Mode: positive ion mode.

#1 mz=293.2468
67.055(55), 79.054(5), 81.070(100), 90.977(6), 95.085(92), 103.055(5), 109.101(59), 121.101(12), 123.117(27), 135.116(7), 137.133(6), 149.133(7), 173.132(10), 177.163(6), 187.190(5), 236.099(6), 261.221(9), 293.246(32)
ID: The ion is C19H33O2+. Eluted at 424 s.
Peaks:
67.055 C5H7+
79.054 C6H7+
81.070 C6H9+
95.085 C7H11+
103.055 C8H7+
109.101 C8H13+
121.101 C9H13+
123.117 C9H15+
135.116 C10H15+
137.133 C10H17+
149.133 C11H17+
177.163 C13H21+
261.221 C18H29O+ (loss of CH4O)
293.246 C19H33O2+ precursor

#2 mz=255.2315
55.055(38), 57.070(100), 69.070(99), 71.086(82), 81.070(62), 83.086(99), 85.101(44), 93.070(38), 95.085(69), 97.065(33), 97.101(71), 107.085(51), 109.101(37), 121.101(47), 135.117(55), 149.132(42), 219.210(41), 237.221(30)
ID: The ion is C16H31O2+. Eluted at 426 s.
Peaks:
55.055 C4H7+
57.070 C4H9+
69.070 C5H9+
71.086 C5H11+
81.070 C6H9+
83.086 C6H11+
85.101 C6H13+
93.070 C7H9+
95.085 C7H11+
97.065 C6H9O+
97.101 C7H13+
107.085 C8H11+
109.101 C8H13+
121.101 C9H13+
135.117 C10H15+
219.210 C16H27+ (loss of 2 H2O)
237.221 C16H29O+ (loss of H2O)

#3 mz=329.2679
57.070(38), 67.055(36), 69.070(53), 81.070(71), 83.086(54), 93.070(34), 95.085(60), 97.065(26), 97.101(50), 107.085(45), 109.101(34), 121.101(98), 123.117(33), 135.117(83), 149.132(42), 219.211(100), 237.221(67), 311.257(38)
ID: C19H37O4+; most likely C19H36O4 as [M+H]+. No structure assigned. Eluted at 427 s.
Peaks:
57.070 C4H9+
67.055 C5H7+
69.070 C5H9+
81.070 C6H9+
83.086 C6H11+
93.070 C7H9+
95.085 C7H11+
97.065 C6H9O+
97.101 C7H13+
107.085 C8H11+
109.101 C8H13+
121.101 C9H13+
123.117 C9H15+
135.117 C10H15+
149.132 C11H17+
219.211 C16H27+
237.221 C16H29O+ (loss of C3H8O3)
311.257 C19H35O3+ (loss of H2O)

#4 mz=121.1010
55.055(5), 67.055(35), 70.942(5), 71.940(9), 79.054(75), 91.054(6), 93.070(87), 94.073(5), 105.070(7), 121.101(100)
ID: The ion is C9H13+. Eluted at 432 s.
Peaks:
55.055 C4H7+ (loss of C5H6)
67.055 C5H7+ (loss of C4H6)
79.054 C6H7+ (loss of C3H6)
91.054 C7H7+ (loss of C2H6)
93.070 C7H9+ (loss of C2H4)
105.070 C8H9+ (loss of CH4)
121.101 C9H13+ precursor

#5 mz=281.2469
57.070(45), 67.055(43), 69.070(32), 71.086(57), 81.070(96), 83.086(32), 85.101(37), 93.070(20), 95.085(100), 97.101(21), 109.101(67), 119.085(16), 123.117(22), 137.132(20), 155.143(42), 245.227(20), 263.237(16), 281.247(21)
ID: The ion is C18H33O2+. Eluted at 433 s.
Peaks:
57.070 C4H9+
67.055 C5H7+
69.070 C5H9+
71.086 C5H11+
81.070 C6H9+
83.086 C6H11+
85.101 C6H13+
93.070 C7H9+
95.085 C7H11+
97.101 C7H13+
109.101 C8H13+
119.085 C9H11+
123.117 C9H15+
137.132 C10H17+
155.143 C10H19O+
245.227 C18H29+ (loss of 2 H2O)
263.237 C18H31O+ (loss of H2O)
281.247 C18H33O2+ precursor

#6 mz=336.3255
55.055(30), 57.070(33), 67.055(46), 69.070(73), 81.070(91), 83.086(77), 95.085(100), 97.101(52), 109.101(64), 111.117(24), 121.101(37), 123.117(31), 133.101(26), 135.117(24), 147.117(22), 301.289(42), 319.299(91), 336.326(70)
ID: C22H42NO+; most likely C22H41NO as [M+H]+. No structure assigned. Eluted at 437 s.
Peaks:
55.055 C4H7+
57.070 C4H9+
67.055 C5H7+
69.070 C5H9+
81.070 C6H9+
83.086 C6H11+
95.085 C7H11+
97.101 C7H13+
109.101 C8H13+
111.117 C8H15+
121.101 C9H13+
123.117 C9H15+
133.101 C10H13+
135.117 C10H15+
147.117 C11H15+
301.289 C22H37+ (loss of H2O + NH3)
319.299 C22H39O+ (loss of NH3)
336.326 C22H42NO+ precursor

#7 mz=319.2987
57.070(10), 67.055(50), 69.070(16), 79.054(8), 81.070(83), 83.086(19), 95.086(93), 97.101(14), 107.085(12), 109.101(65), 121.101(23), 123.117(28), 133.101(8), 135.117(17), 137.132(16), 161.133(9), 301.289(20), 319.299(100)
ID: The ion is C22H39O+. Likely class: Fatty Acyls. Co-elutes with scan 6, which gives this ion as a fragment: possibly formed in the source. Eluted at 438 s.
Peaks:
57.070 C4H9+
67.055 C5H7+
69.070 C5H9+
79.054 C6H7+
81.070 C6H9+
83.086 C6H11+
95.086 C7H11+
97.101 C7H13+
107.085 C8H11+
109.101 C8H13+
121.101 C9H13+
123.117 C9H15+
133.101 C10H13+
135.117 C10H15+
137.132 C10H17+
161.133 C12H17+
301.289 C22H37+ (loss of H2O)
319.299 C22H39O+ precursor

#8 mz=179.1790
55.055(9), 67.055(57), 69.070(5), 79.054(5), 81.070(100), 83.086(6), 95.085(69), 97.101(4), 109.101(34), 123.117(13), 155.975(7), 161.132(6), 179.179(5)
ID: The ion is C13H23+. Eluted at 445 s.
Peaks:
55.055 C4H7+
67.055 C5H7+
69.070 C5H9+
79.054 C6H7+
81.070 C6H9+ (loss of C7H14)
83.086 C6H11+ (loss of C7H12)
95.085 C7H11+ (loss of C6H12)
97.101 C7H13+ (loss of C6H10)
109.101 C8H13+ (loss of C5H10)
123.117 C9H15+ (loss of C4H8)
179.179 C13H23+ precursor

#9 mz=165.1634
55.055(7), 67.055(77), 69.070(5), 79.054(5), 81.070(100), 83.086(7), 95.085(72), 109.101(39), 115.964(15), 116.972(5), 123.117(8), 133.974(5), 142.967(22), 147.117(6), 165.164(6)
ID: The ion is C12H21+. Eluted at 445 s.
Peaks:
55.055 C4H7+
67.055 C5H7+ (loss of C7H14)
69.070 C5H9+ (loss of C7H12)
79.054 C6H7+ (loss of C6H14)
81.070 C6H9+ (loss of C6H12)
83.086 C6H11+ (loss of C6H10)
95.085 C7H11+ (loss of C5H10)
109.101 C8H13+ (loss of C4H8)
123.117 C9H15+ (loss of C3H6)
165.164 C12H21+ precursor
Chance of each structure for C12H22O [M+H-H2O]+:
0.06 Geosmin, CC1CCCC2(C)CCCCC12O
0.06 dodeca-3,5-dien-2-ol, CCCCCCC=CC=CC(C)O
0.03 CCC=CC=CC(O)CCCCC (in silico)
0.85 not listed

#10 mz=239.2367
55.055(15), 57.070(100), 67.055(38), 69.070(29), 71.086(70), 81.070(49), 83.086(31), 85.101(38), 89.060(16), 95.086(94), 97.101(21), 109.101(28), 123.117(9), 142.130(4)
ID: The ion is C16H31O+. Eluted at 459 s.
Peaks:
55.055 C4H7+
57.070 C4H9+
67.055 C5H7+
69.070 C5H9+
71.086 C5H11+
81.070 C6H9+
83.086 C6H11+
85.101 C6H13+
95.086 C7H11+
97.101 C7H13+
109.101 C8H13+
123.117 C9H15+

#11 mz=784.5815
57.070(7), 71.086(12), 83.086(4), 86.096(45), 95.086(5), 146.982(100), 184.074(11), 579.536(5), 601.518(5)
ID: C42H84NNaO8P+; most likely C42H84NO8P as [M+Na]+. No structure assigned. Likely class: Glycerophospholipids. Eluted at 461 s.
Peaks:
57.070 C4H9+
71.086 C5H11+
83.086 C6H11+
86.096 C5H12N+
95.086 C7H11+
146.982 C2H5NaO4P+
579.536 C37H71O4+

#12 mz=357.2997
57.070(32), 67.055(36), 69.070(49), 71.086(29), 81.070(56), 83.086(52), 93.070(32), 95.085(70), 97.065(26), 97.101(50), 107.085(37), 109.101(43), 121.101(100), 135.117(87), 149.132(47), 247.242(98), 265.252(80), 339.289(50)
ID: [M+H]+ of MG 18:1, C21H40O4; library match, given at the level the spectrum supports. Eluted at 470 s.
Peaks:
57.070 C4H9+
67.055 C5H7+
69.070 C5H9+
71.086 C5H11+
81.070 C6H9+
83.086 C6H11+
93.070 C7H9+
95.085 C7H11+
97.065 C6H9O+
97.101 C7H13+
107.085 C8H11+
109.101 C8H13+
121.101 C9H13+
135.117 C10H15+
149.132 C11H17+
247.242 C18H31+
265.252 C18H33O+ (loss of C3H8O3)
339.289 C21H39O3+ (loss of H2O)

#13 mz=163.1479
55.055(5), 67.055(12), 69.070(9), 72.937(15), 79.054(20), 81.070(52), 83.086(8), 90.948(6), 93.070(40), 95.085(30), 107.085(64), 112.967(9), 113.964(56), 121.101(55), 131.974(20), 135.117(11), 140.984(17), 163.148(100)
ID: The ion is C12H19+. Eluted at 474 s.
Peaks:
55.055 C4H7+
67.055 C5H7+ (loss of C7H12)
69.070 C5H9+ (loss of C7H10)
79.054 C6H7+ (loss of C6H12)
81.070 C6H9+ (loss of C6H10)
83.086 C6H11+ (loss of C6H8)
93.070 C7H9+ (loss of C5H10)
95.085 C7H11+ (loss of C5H8)
107.085 C8H11+ (loss of C4H8)
121.101 C9H13+ (loss of C3H6)
135.117 C10H15+ (loss of C2H4)
163.148 C12H19+ precursor

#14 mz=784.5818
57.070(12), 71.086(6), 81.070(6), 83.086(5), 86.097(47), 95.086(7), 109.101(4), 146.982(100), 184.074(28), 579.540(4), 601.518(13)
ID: [M+Na]+ of C42H84NO8P. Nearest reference: PC 34:0; the fit is partial. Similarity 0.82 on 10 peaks. Eluted at 493 s.
Peaks:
71.086 C5H11+
81.070 C6H9+
83.086 C6H11+
86.097 C5H12N+
95.086 C7H11+
109.101 C8H13+
146.982 C2H5NaO4P+

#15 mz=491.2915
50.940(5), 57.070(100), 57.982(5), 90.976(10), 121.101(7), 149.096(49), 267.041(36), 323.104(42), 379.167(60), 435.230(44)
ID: C28H44O5P+; most likely C28H43O5P as [M+H]+. No structure assigned. Eluted at 494 s.
Peaks:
57.070 C4H9+
121.101 C9H13+
149.096 C10H13O+
267.041 C12H12O5P+
323.104 C16H20O5P+
379.167 C20H28O5P+
435.230 C24H36O5P+ (loss of C4H8)

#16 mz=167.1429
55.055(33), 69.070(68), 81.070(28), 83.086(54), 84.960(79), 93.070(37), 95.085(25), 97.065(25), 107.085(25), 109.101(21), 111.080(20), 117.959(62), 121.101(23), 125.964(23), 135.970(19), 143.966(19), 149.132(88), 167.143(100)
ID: The ion is C11H19O+. Eluted at 502 s.
Peaks:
55.055 C4H7+
69.070 C5H9+ (loss of C6H10O)
81.070 C6H9+ (loss of C5H10O)
83.086 C6H11+ (loss of C5H8O)
93.070 C7H9+ (loss of C4H10O)
95.085 C7H11+ (loss of C4H8O)
97.065 C6H9O+ (loss of C5H10)
107.085 C8H11+ (loss of C3H8O)
109.101 C8H13+ (loss of C3H6O)
111.080 C7H11O+ (loss of C4H8)
121.101 C9H13+ (loss of C2H6O)
149.132 C11H17+ (loss of H2O)
167.143 C11H19O+ precursor

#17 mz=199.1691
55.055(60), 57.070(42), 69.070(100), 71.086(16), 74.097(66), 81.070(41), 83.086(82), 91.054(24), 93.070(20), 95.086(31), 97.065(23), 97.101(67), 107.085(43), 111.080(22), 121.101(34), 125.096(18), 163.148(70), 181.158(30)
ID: The ion is C12H23O2+. Eluted at 502 s.
Peaks:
55.055 C4H7+
57.070 C4H9+
69.070 C5H9+
71.086 C5H11+
81.070 C6H9+
83.086 C6H11+
91.054 C7H7+
93.070 C7H9+
95.086 C7H11+
97.065 C6H9O+
97.101 C7H13+
107.085 C8H11+ (loss of C4H12O2)
111.080 C7H11O+ (loss of C5H12O)
121.101 C9H13+ (loss of C3H10O2)
125.096 C8H13O+ (loss of C4H10O)
163.148 C12H19+ (loss of 2 H2O)
181.158 C12H21O+ (loss of H2O)
Chance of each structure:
0.30 5-Dodecanolide, CCCCCCCC1CCCC(=O)O1 as [M+H]+
0.03 3-hydroxylauric acid, CCCCCCCCCC(O)CC(=O)O as [M+H-H2O]+
0.67 not listed

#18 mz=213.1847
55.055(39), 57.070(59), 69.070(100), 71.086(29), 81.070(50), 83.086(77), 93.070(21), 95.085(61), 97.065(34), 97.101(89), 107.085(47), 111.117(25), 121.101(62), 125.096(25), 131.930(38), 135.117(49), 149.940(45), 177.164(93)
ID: The ion is C13H25O2+. Eluted at 502 s.
Peaks:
55.055 C4H7+
57.070 C4H9+
69.070 C5H9+
71.086 C5H11+
81.070 C6H9+
83.086 C6H11+
93.070 C7H9+
95.085 C7H11+
97.065 C6H9O+
97.101 C7H13+
107.085 C8H11+
111.117 C8H15+
125.096 C8H13O+ (loss of C5H12O)
135.117 C10H15+ (loss of C3H10O2)
177.164 C13H21+ (loss of 2 H2O)
Chance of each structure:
0.04 13-Hydroxytridecanoic acid, O=C(O)CCCCCCCCCCCCO as [M+H-H2O]+
0.04 delta-Tridecalactone, CCCCCCCCC1CCCC(=O)O1 as [M+H]+
0.03 8-hydroxytridecanoic acid, CCCCCC(O)CCCCCCC(=O)O as [M+H-H2O]+
0.89 not listed

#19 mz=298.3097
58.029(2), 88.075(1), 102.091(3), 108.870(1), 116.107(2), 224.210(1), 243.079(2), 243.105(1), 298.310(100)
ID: The ion is C19H40NO+. Eluted at 515 s.
Peaks:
58.029 C2H4NO+
88.075 C4H10NO+
102.091 C5H12NO+
116.107 C6H14NO+
298.310 C19H40NO+ precursor
Chance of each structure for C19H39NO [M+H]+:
0.10 N-heptadecylacetamide, CCCCCCCCCCCCCCCCCNC(C)=O
0.07 N-methyloctadecanamide, CCCCCCCCCCCCCCCCCC(=O)NC
0.07 Tridemorph, CCCCCCCCCCCCCN1CC(C)OC(C)C1
0.05 N-pentadecylbutanamide, CCCCCCCCCCCCCCCNC(=O)CCC
0.71 not listed

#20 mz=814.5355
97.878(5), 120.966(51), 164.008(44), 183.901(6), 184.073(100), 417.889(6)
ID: The ion is C45H78NNaO8P+. Likely class: Glycerophospholipids. Another ion of the same compound would help confirm this. Eluted at 556 s.
Peaks:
164.008 C2H8NNaO4P+

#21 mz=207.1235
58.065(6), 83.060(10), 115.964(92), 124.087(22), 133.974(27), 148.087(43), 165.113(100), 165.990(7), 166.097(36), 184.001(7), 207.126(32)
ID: The ion is C10H15N4O+. Eluted at 702 s.
Peaks:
58.065 C3H8N+
83.060 C4H7N2+
124.087 C6H10N3+ (loss of C4H5NO)
148.087 C8H10N3+ (loss of C2H5NO)
165.113 C8H13N4+ (loss of C2H2O)
166.097 C8H12N3O+ (loss of C2H3N)
207.126 C10H15N4O+ precursor

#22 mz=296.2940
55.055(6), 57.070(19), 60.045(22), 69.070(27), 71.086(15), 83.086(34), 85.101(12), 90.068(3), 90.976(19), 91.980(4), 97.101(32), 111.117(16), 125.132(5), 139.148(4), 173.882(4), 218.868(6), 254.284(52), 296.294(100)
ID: The ion is C19H38NO+. Eluted at 706 s.
Peaks:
55.055 C4H7+
57.070 C4H9+
60.045 C2H6NO+
69.070 C5H9+
71.086 C5H11+
83.086 C6H11+
85.101 C6H13+
97.101 C7H13+
111.117 C8H15+
125.132 C9H17+
139.148 C10H19+
254.284 C17H36N+ (loss of C2H2O)
296.294 C19H38NO+ precursor

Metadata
Organism or sample type: Mus musculus
Mass spectrometer: Q Exactive
Preparation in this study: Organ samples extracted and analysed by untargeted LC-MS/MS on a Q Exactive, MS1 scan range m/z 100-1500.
Sex: female
Material: trachea
Data set: ABX 3D Mouse Plates 22-28
Tags: 3DMouse
